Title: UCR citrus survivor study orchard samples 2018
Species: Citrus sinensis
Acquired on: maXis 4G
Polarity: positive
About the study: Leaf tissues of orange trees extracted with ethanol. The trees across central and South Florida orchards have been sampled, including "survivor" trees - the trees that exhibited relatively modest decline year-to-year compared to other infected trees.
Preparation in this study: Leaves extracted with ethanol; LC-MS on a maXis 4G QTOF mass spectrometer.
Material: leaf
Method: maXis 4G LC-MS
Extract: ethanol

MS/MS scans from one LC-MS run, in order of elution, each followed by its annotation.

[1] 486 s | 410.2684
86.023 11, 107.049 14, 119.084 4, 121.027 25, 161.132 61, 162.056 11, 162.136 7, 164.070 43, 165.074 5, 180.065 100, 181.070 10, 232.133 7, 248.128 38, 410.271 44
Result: Formula only (level 4): C26H35NO3, [M+H]+.
Annotated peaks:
- 86.023: C3H4NO2+
- 107.049: C7H7O+
- 119.084: C9H11+
- 121.027: C7H5O2+
- 161.132: C12H17+
- 164.070: C9H10NO2+
- 180.065: C9H10NO3+
- 232.133: C14H18NO2+ loss of C12H18O
- 248.128: C14H18NO3+ loss of C12H18
- 410.271: C26H36NO3+ (precursor)

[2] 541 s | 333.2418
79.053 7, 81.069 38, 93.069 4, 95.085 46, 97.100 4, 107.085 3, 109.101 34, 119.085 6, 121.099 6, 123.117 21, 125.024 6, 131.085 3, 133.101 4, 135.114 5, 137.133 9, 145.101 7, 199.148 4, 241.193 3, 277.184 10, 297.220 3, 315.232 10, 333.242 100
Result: Ion C21H33O3+, likely [M+H]+ of C21H32O3; structure open. (p = 0.73).
Annotated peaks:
- 81.069: C6H9+
- 93.069: C7H9+
- 95.085: C7H11+
- 97.100: C7H13+
- 107.085: C8H11+
- 109.101: C8H13+
- 119.085: C9H11+
- 123.117: C9H15+
- 125.024: C6H5O3+
- 131.085: C10H11+
- 133.101: C10H13+
- 145.101: C11H13+ loss of C10H20O3
- 199.148: C15H19+ loss of C6H14O3
- 297.220: C21H29O+ loss of 2 H2O
- 315.232: C21H31O2+ loss of H2O
- 333.242: C21H33O3+ (precursor)

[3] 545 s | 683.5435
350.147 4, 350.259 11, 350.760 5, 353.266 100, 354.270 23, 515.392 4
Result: Composition C38H76NaO8+; not identified further. (p = 0.99)

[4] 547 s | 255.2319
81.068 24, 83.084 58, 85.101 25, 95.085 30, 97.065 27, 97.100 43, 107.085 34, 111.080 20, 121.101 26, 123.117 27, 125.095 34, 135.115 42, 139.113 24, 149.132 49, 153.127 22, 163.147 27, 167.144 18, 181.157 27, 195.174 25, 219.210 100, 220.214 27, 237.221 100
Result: Composition C16H31O2+; not identified further. (p = 1.00).
Annotated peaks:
- 83.084: C6H11+ loss of C10H20O2
- 85.101: C6H13+ loss of C10H18O2
- 95.085: C7H11+ loss of C9H20O2
- 97.065: C6H9O+ loss of C10H22O
- 97.100: C7H13+ loss of C9H18O2
- 107.085: C8H11+ loss of C8H20O2
- 111.080: C7H11O+ loss of C9H20O
- 121.101: C9H13+ loss of C7H18O2
- 125.095: C8H13O+ loss of C8H18O
- 153.127: C10H17O+ loss of C6H14O
- 195.174: C13H23O+ loss of C3H8O
- 219.210: C16H27+ loss of 2 H2O
- 237.221: C16H29O+ loss of H2O

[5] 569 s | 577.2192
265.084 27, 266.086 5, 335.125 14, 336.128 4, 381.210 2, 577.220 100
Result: Ion C34H34NaO7+, likely [M+Na]+ of C34H34O7; structure open. Likely class: Coumarins and derivatives. (p = 0.98).
Annotated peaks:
- 265.084: C17H13O3+
- 335.125: C19H20NaO4+
- 577.220: C34H34NaO7+ (precursor)
Candidates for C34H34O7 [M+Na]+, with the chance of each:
- 0.12 C=CC(C)(C)c1c2c3c(c4ccc(=O)oc14)OC(C)(C=Cc1c(OC)ccc4ccc(=O)oc14)CC3CC(C)(C)O2
- 0.07 C=CC(C)(C)c1c2c3c(c4ccc(=O)oc14)OC(C)(C=Cc1cc4ccc(=O)oc4cc1OC)CC3CC(C)(C)O2 (in silico)
- 0.81 none of these
